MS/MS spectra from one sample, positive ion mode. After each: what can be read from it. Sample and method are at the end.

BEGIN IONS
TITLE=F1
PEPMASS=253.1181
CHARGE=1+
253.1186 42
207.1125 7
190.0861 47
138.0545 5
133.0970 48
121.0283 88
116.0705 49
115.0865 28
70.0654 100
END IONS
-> C12H17N2O4+; most likely C12H16N2O4 as [M+H]+. No structure assigned. Class: Carboxylic acids and derivatives. Estimated probability 0.99. tR 1.6 min.
Ranked candidates for C12H16N2O4 [M+H]+: NC(CCCNC(=O)c1ccccc1O)C(=O)O (in silico), p=0.22; not listed, p=0.78

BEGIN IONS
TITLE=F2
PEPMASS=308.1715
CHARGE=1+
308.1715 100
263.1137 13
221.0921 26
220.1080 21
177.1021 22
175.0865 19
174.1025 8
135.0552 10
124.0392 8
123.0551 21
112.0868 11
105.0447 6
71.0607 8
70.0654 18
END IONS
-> C14H22N5O3+; most likely C14H21N5O3 as [M+H]+. No structure assigned. Class: Carboxylic acids and derivatives. Estimated probability 0.86. tR 1.7 min.
Ranked candidates for C14H21N5O3 [M+H]+: CN(C)C(=N)NCCCC(NC(=O)c1ccccn1)C(=O)O (in silico), p=0.13; not listed, p=0.87

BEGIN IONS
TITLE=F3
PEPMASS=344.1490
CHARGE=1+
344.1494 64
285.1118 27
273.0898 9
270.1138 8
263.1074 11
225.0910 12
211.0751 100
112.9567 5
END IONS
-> Tentative composition C19H22NO5+. Estimated probability 0.84. tR 1.7 min.

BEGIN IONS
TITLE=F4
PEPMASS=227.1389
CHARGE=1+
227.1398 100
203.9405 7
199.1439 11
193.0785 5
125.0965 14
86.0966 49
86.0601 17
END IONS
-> Fragments: 86.0966 C5H12N+, 86.0601 C4H8NO+. Ion formula C11H19N2O3+; adduct and structure open. Class: Carboxylic acids and derivatives. Estimated probability 0.99. tR 1.8 min.
Ranked candidates for C11H18N2O3 [M+H]+: cyclo(L-Leu-L-4-Hyp), CC(C)CC1NC(=O)C2CC(O)CN2C1=O, p=0.17; CCC(C)C1NC(=O)C2CC(O)CN2C1=O, p=0.05; not listed, p=0.78

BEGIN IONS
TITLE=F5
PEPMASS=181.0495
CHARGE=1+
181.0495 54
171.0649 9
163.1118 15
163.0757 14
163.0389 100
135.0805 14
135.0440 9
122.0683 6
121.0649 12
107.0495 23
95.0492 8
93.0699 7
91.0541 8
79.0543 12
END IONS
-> C9H9O4+; most likely C9H8O4 as [M+H]+. No structure assigned. Estimated probability 0.90. tR 1.8 min.

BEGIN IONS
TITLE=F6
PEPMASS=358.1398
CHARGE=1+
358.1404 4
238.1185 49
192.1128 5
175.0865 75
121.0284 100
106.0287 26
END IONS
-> Main product ions: 238.1185 C11H16N3O3+, 192.1128 C10H14N3O+, 175.0865 C10H11N2O+, 121.0284 C7H5O2+, 106.0287 C6H4NO+. C18H20N3O5+; most likely C18H19N3O5 as [M+H]+. No structure assigned. Estimated probability 1.00. tR 1.9 min.

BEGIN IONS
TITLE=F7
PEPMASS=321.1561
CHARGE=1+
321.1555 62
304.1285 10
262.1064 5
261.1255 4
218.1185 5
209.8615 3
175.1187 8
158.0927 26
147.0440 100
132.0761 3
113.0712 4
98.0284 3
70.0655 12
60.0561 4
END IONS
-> C15H21N4O4+; most likely C15H20N4O4 as [M+H]+. No structure assigned. Estimated probability 0.95. tR 2.0 min.
Ranked candidates for C15H20N4O4 [M+H]+: N=C(N)NCCCC(NC(=O)C=Cc1ccc(O)cc1)C(=O)O (in silico), p=0.11; NC(N)=NCCCC(N)C(=O)OC(=O)C=Cc1ccc(O)cc1, p=0.04; N=C(NCCCC(N)C(=O)O)NC(=O)C=Cc1ccc(O)cc1 (in silico), p=0.04; not listed, p=0.81

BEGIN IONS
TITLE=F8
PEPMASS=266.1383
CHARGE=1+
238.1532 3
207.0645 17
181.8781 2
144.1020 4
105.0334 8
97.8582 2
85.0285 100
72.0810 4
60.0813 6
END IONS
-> [M]+, C14H20NO4, c1(C(=O)OC(CC(=O)O)C[N+](C)(C)C)ccccc1, Benzoyl-carnitine [level 2]. Belongs to Benzenoids / Benzene and substituted derivatives. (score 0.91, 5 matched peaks). tR 2.0 min.

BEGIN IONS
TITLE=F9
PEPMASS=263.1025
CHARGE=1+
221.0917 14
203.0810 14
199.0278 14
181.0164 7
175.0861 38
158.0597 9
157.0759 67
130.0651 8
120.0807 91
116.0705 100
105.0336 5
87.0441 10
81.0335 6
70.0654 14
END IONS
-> C13H15N2O4+; most likely C13H14N2O4 as [M+H]+. No structure assigned. Estimated probability 0.70. tR 2.1 min.
Ranked candidates for C13H14N2O4 [M+H]+: CC(=O)N1C(C(=O)O)CC2(O)c3ccccc3NC12, p=0.16; not listed, p=0.84

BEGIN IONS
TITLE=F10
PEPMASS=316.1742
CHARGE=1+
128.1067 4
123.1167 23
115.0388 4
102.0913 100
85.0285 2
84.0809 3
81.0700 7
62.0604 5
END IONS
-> Main product ions: 123.1167 C9H15+, 102.0913 C5H12NO+. Ion formula C15H26NO6+; adduct and structure open. Estimated probability 0.99. tR 2.1 min.

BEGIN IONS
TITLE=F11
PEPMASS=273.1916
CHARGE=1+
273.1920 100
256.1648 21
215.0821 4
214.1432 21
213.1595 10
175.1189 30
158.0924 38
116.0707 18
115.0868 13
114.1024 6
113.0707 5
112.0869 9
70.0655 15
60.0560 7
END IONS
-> Fragment formulas: 175.1189 C6H15N4O2+, 158.0924 C6H12N3O2+. C12H24N4O3, seen as [M+H]+. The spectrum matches Arg-C6:0, CCCCCC(=O)NC(CCCNC(=N)N)C(=O)O (MSI level 2). tR 2.1 min.

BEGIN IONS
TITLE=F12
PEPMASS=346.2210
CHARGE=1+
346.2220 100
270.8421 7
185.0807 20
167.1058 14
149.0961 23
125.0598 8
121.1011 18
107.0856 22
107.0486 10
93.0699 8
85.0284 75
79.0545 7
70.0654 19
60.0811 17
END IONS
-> [M+H]+ of CAR 10:1;O2, C17H31NO6 (rule-based lipid annotation). Only the carbons, unsaturation and extra oxygens of the chain are known. tR 2.1 min.

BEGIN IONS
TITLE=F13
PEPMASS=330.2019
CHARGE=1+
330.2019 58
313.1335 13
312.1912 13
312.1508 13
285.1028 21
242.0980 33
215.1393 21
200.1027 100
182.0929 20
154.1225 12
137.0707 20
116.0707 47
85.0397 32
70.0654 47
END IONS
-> Fragments: 200.1027 C8H14N3O3+, 116.0707 C5H10NO2+, 85.0397 C3H5N2O+, 70.0654 C4H8N+. Ion formula C15H28N3O5+; adduct and structure open. Estimated probability 0.98. tR 2.1 min.

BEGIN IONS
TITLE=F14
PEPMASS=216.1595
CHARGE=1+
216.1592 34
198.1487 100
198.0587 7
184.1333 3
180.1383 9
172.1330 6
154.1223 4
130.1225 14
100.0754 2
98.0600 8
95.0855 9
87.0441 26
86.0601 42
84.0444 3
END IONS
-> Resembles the [M+H]+ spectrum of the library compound (CCCCCC(O)C=CCNCCCC(=O)O, m/z 244.1907); the precursor differs by -C2H4. Ion C11H22NO3+, neutral C11H21NO3. The formula is firmer than the structure. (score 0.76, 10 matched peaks). tR 2.2 min.

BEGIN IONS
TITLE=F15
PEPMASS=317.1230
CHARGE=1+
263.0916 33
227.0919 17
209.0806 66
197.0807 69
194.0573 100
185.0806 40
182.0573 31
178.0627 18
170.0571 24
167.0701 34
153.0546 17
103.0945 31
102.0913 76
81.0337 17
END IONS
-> C14H21O8+; most likely C14H20O8 as [M+H]+. No structure assigned. Estimated probability 0.94. tR 2.2 min.

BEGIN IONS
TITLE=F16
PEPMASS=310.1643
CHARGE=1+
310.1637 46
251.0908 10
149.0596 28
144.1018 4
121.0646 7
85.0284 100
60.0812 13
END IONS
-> Fragment formulas: 149.0596 C9H9O2+, 85.0284 C4H5O2+, 60.0812 C3H10N+. Ion formula C16H24NO5+; adduct and structure open. Estimated probability 0.94. tR 2.2 min.

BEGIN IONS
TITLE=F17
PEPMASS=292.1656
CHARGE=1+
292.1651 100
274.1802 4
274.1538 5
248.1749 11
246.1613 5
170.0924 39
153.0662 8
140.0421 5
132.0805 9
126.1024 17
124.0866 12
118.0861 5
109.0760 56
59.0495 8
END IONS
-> Fragment formulas: 170.0924 C7H12N3O2+, 126.1024 C6H12N3+, 109.0760 C6H9N2+. C15H22N3O3+; most likely C15H21N3O3 as [M+H]+. No structure assigned. Estimated probability 0.77. tR 2.3 min.

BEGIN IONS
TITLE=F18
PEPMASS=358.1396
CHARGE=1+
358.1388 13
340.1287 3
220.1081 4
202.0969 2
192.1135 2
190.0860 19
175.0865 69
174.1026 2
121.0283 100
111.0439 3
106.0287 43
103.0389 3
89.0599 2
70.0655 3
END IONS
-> C18H20N3O5+; most likely C18H19N3O5 as [M+H]+. No structure assigned. Class: Carboxylic acids and derivatives. Estimated probability 0.98. tR 2.3 min.

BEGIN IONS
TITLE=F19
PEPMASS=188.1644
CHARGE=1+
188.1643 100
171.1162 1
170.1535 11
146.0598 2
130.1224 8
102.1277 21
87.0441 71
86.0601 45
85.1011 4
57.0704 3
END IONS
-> C10H22NO2+; most likely C10H21NO2 as [M+H]+. No structure assigned. Class: Carboxylic acids and derivatives. Estimated probability 0.99. tR 2.3 min.
Ranked candidates for C10H21NO2 [M+H]+: 4-(hexylamino)butanoic acid, CCCCCCNCCCC(=O)O, p=0.48; not listed, p=0.52

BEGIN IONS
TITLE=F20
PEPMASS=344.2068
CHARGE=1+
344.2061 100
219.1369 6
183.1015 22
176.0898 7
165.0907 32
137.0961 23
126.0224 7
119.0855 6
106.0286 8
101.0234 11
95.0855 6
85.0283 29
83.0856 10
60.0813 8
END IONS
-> Main product ions: 165.0907 C10H13O2+, 137.0961 C9H13O+, 85.0283 C4H5O2+. Level 3: CAR 10:2;O2 | C17H29NO6 | [M+H]+. tR 2.4 min.

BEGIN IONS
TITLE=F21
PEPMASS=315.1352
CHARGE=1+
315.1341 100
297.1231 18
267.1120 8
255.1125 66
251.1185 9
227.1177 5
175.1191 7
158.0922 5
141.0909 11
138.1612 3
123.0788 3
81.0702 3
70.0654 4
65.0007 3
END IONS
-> Assigned ions: 297.1231 C17H17N2O3+, 255.1125 C15H15N2O2+, 251.1185 C16H15N2O+, 141.0909 C8H13O2+. C17H19N2O4+; most likely C17H18N2O4 as [M+H]+. No structure assigned. Estimated probability 0.93. tR 2.4 min.
Ranked candidates for C17H18N2O4 [M+H]+: DMCM, CCc1c(C(=O)OC)ncc2[nH]c3cc(OC)c(OC)cc3c12, p=0.17; not listed, p=0.83

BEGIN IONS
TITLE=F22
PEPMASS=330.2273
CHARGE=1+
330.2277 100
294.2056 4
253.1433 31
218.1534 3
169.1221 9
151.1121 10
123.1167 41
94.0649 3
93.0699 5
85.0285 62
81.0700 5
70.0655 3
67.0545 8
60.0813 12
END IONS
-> Fragment formulas: 253.1433 C14H21O4+, 123.1167 C9H15+, 85.0285 C4H5O2+. Fragments are those of a acylcarnitine. Mass fits CAR 10:1;O, C17H31NO5, as [M+H]+. tR 2.4 min.

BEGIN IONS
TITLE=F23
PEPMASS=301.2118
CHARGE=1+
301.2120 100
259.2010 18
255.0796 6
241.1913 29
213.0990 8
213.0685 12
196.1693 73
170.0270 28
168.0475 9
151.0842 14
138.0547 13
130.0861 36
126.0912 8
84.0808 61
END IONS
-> C15H29N2O4+; most likely C15H28N2O4 as [M+H]+. No structure assigned. Class: Carboxylic acids and derivatives. Estimated probability 0.92. tR 2.4 min.
Ranked candidates for C15H28N2O4 [M+H]+: CCCCCCC(=O)NCCCCC(NC(C)=O)C(=O)O (in silico), p=0.15; CC(=O)CCCCCNCCCCC(NC(C)=O)C(=O)O (in silico), p=0.03; not listed, p=0.82

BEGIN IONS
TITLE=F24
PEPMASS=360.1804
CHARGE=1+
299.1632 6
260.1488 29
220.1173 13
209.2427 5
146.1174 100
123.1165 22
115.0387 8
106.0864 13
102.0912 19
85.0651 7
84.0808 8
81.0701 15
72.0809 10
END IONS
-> Tentative composition C20H26NO5+. Estimated probability 0.79. tR 2.4 min.

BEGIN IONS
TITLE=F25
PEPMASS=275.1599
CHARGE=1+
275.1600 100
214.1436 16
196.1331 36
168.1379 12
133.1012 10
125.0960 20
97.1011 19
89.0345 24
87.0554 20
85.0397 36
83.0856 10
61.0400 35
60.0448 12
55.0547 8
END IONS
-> Fragments: 196.1331 C11H18NO2+, 89.0345 C2H5N2O2+, 87.0554 C3H7N2O+, 85.0397 C3H5N2O+. Tentative composition C12H23N2O5+. Estimated probability 0.54. tR 2.5 min.

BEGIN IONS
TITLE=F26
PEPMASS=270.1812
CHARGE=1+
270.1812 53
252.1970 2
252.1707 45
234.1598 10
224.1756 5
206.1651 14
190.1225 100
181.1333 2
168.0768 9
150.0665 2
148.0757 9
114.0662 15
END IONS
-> Tentative composition C13H24N3O3+. Estimated probability 0.60. tR 2.5 min.

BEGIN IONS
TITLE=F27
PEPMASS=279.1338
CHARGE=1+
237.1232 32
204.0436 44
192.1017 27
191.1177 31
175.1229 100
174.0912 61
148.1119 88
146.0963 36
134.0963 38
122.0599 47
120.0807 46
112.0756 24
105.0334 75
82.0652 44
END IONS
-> Tentative composition C14H19N2O4+. Estimated probability 0.52. tR 2.5 min.

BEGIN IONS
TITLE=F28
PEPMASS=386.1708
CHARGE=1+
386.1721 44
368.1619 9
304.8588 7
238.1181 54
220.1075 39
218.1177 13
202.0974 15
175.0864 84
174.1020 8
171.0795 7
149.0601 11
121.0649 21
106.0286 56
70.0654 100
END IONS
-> Tentative composition C20H24N3O5+. Estimated probability 0.75. tR 2.6 min.

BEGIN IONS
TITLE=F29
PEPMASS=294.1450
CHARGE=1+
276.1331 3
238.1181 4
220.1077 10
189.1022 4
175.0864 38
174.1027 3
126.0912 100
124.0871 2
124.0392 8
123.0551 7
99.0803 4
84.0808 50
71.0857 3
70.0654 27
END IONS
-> Fragments: 175.0864 C10H11N2O+, 126.0912 C7H12NO+, 84.0808 C5H10N+. C14H20N3O4+; most likely C14H19N3O4 as [M+H]+. No structure assigned. Class: Carboxylic acids and derivatives. Estimated probability 0.97. tR 2.6 min.
Ranked candidates for C14H19N3O4 [M+H]+: CC(=O)NC(CCCCNC(=O)c1cccnc1)C(=O)O (in silico), p=0.12; CC(=O)NCCCCC(NC(=O)c1cccnc1)C(=O)O (in silico), p=0.07; not listed, p=0.81

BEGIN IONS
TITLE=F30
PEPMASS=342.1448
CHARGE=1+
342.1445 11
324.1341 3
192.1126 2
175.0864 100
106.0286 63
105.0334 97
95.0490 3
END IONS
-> Fragment formulas: 175.0864 C10H11N2O+, 106.0286 C6H4NO+, 105.0334 C7H5O+. C18H20N3O4+; most likely C18H19N3O4 as [M+H]+. No structure assigned. Class: Carboxylic acids and derivatives. Estimated probability 0.96. tR 2.6 min.
Ranked candidates for C18H19N3O4 [M+H]+: O=C(NCCCC(NC(=O)c1cccnc1)C(=O)O)c1ccccc1 (in silico), p=0.14; O=C(NCCCC(NC(=O)c1ccccc1)C(=O)O)c1cccnc1 (in silico), p=0.11; not listed, p=0.75

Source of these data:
Source given for the study: environmental samples
Instrument: Q Exactive
Preparation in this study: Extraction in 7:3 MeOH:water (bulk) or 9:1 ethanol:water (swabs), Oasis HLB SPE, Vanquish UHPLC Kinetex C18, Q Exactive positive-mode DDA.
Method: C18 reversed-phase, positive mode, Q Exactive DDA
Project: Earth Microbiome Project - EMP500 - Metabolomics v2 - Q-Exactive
